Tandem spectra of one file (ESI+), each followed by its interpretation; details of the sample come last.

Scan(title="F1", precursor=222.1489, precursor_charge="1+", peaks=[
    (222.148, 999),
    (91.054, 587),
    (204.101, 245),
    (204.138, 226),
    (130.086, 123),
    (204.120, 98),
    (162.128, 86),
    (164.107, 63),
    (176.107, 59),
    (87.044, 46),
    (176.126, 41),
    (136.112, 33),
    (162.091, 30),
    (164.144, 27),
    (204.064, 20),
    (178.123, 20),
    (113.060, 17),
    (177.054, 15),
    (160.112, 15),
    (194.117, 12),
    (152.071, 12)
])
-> Ion formula C13H20NO2+; adduct and structure open. Estimated probability 1.00. RT 2.5 min.

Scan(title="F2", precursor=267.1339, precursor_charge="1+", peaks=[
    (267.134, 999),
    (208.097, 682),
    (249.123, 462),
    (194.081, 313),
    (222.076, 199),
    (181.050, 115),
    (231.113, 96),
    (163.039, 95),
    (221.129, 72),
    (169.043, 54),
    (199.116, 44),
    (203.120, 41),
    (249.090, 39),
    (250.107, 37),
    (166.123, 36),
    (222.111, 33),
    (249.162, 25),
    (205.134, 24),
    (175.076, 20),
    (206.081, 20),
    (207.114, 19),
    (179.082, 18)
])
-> C13H19N2O4+; most likely C13H18N2O4 as [M+H]+. No structure assigned. Estimated probability 0.71. RT 2.5 min.

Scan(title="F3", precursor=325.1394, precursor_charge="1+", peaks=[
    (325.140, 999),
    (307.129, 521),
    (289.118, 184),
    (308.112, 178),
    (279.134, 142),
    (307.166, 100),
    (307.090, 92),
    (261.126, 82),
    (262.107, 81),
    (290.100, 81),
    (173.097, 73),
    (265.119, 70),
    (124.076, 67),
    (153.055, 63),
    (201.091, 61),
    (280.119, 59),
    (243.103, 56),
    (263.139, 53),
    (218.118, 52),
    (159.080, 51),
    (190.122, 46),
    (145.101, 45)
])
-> Ion formula C15H21N2O6+; adduct and structure open. Estimated probability 0.99. RT 2.5 min.

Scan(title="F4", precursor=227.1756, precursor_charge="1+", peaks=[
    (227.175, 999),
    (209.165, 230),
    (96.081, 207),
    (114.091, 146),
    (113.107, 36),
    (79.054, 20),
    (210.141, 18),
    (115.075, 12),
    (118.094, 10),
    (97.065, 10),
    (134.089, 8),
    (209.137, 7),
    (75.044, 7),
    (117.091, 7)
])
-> Ion formula C12H23N2O2+; adduct and structure open. Estimated probability 0.99. RT 2.5 min.

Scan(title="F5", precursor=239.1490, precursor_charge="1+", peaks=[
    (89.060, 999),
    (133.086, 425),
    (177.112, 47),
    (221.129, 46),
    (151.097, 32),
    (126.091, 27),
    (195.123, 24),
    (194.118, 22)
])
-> Ion formula C10H23O6+; adduct and structure open. Likely class: Organooxygen compounds. May be an in-source fragment. Estimated probability 1.00. RT 2.5 min.

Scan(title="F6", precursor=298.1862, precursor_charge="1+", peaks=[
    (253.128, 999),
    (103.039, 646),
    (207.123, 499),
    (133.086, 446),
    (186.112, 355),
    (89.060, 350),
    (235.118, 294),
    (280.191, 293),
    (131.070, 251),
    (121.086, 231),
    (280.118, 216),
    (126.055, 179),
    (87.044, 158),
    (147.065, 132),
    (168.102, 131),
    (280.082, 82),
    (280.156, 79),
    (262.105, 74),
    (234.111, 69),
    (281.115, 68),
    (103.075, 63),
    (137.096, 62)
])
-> Ion formula C12H28NO7+; adduct and structure open. Estimated probability 0.96. RT 2.6 min.

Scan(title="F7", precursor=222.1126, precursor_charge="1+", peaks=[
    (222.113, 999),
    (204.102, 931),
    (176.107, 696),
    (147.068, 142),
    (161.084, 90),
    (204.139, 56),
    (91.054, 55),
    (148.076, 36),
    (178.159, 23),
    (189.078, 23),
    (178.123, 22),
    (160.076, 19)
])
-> C12H16NO3+; most likely C12H15NO3 as [M+H]+. No structure assigned. Estimated probability 0.92. RT 2.6 min.

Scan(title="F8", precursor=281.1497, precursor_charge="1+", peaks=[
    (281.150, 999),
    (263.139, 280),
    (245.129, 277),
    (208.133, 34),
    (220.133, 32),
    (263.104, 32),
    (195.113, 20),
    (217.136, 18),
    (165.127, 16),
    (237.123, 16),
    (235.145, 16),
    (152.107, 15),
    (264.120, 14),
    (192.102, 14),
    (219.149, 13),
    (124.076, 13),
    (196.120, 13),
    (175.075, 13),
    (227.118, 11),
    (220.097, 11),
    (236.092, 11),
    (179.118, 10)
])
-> Ion formula C14H21N2O4+; adduct and structure open. Estimated probability 1.00. RT 2.6 min.

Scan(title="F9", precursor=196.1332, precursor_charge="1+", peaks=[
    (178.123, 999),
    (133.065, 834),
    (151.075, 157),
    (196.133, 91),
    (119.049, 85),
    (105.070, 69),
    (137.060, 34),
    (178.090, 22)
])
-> Ion formula C11H18NO2+; adduct and structure open. Estimated probability 1.00. RT 2.6 min.

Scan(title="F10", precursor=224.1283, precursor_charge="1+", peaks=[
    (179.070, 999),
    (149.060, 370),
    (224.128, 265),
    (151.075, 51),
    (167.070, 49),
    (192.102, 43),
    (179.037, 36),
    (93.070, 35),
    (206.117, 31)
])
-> Ion formula C12H18NO3+; adduct and structure open. Estimated probability 1.00. RT 2.7 min.

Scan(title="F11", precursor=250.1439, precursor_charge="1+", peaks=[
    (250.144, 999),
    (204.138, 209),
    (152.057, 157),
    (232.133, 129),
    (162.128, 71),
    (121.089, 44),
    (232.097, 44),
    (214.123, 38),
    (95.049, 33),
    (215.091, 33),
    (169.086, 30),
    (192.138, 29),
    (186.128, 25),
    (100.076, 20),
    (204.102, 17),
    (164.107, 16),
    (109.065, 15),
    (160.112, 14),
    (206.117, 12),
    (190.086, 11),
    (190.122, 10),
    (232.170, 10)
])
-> Ion formula C14H20NO3+; adduct and structure open. Estimated probability 1.00. RT 2.7 min.

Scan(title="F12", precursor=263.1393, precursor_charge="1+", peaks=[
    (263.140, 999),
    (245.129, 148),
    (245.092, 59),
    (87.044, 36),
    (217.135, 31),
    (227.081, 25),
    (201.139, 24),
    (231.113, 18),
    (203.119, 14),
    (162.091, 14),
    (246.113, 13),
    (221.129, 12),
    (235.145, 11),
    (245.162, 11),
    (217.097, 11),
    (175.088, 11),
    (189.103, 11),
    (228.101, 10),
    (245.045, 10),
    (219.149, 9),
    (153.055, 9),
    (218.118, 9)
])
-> Ion formula C14H19N2O3+; adduct and structure open. Estimated probability 0.99. RT 2.7 min.

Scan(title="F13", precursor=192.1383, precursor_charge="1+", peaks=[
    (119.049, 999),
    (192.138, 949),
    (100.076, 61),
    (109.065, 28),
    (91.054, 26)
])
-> Ion formula C12H18NO+; adduct and structure open. Likely class: Benzene and substituted derivatives. Estimated probability 1.00. RT 2.7 min.

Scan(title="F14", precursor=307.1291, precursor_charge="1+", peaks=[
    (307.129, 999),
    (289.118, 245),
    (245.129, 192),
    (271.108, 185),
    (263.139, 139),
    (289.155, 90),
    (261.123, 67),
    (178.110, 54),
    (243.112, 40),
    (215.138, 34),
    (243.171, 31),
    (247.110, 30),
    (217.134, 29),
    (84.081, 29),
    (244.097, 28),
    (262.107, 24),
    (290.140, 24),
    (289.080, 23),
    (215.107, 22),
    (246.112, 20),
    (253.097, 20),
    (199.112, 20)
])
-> Ion formula C15H19N2O5+; adduct and structure open. Estimated probability 0.99. RT 2.7 min.

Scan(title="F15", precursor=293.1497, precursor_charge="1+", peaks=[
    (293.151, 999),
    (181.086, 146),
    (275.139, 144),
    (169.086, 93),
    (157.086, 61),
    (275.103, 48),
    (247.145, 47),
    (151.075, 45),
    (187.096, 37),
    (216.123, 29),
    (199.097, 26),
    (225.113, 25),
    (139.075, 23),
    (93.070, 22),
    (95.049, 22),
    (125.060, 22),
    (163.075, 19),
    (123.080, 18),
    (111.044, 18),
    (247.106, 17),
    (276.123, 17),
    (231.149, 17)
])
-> Ion formula C15H21N2O4+; adduct and structure open. Estimated probability 0.98. RT 2.7 min.

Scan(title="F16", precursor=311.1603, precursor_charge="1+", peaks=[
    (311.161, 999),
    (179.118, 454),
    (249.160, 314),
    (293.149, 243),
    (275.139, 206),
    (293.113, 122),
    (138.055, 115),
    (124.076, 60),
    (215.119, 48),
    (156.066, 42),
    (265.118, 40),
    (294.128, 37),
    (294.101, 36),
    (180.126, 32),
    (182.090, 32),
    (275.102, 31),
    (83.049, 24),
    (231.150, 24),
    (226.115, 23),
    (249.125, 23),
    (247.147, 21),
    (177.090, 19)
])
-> Ion formula probably C15H23N2O5+. Estimated probability 0.65. RT 2.7 min.

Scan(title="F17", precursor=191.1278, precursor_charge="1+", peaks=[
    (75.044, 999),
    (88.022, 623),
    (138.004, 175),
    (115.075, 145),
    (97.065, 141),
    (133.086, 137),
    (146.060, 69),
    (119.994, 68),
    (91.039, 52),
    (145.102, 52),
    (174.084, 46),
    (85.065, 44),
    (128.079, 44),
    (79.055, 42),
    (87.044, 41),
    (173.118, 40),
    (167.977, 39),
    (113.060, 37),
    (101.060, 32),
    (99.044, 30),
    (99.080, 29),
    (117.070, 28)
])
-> Ion formula C9H19O4+; adduct and structure open. Estimated probability 0.97. RT 2.8 min.

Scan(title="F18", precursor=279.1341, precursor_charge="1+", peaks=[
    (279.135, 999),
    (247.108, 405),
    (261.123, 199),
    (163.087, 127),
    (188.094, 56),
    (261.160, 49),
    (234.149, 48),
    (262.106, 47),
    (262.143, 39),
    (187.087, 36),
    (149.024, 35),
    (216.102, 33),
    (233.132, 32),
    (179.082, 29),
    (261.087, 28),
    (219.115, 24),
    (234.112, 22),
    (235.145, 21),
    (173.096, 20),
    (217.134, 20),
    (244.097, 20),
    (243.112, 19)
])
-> Ion formula C14H19N2O4+; adduct and structure open. Estimated probability 0.95. RT 2.8 min.

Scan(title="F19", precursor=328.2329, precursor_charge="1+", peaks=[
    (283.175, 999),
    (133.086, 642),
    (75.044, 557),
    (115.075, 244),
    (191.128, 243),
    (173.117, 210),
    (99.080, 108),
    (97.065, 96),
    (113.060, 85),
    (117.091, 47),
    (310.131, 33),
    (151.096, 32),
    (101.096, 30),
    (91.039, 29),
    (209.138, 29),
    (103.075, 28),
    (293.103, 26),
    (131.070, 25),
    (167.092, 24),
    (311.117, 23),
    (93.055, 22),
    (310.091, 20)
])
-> C14H34NO7+; most likely C14H30O7 as [M+NH4]+. No structure assigned. Estimated probability 0.97. RT 2.9 min.

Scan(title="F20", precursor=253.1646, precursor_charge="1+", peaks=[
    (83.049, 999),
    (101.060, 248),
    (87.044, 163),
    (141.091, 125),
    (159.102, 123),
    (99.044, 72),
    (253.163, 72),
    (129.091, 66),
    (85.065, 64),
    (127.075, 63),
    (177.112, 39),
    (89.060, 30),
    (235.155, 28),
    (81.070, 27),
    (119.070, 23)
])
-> C11H25O6+; most likely C11H24O6 as [M+H]+. No structure assigned. Estimated probability 0.95. RT 2.9 min.

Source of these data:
Source given for the study: environmental samples
Mass spectrometer: Q Exactive
Preparation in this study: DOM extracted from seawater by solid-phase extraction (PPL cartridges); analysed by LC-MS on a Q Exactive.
Sample metadata: method: Q Exactive LC-MS; setting: coral reef; extract: solid-phase extraction (PPL); material: coral reef seawater dissolved organic matter
Data set: DOM - Curacao Coral Reef
Accession: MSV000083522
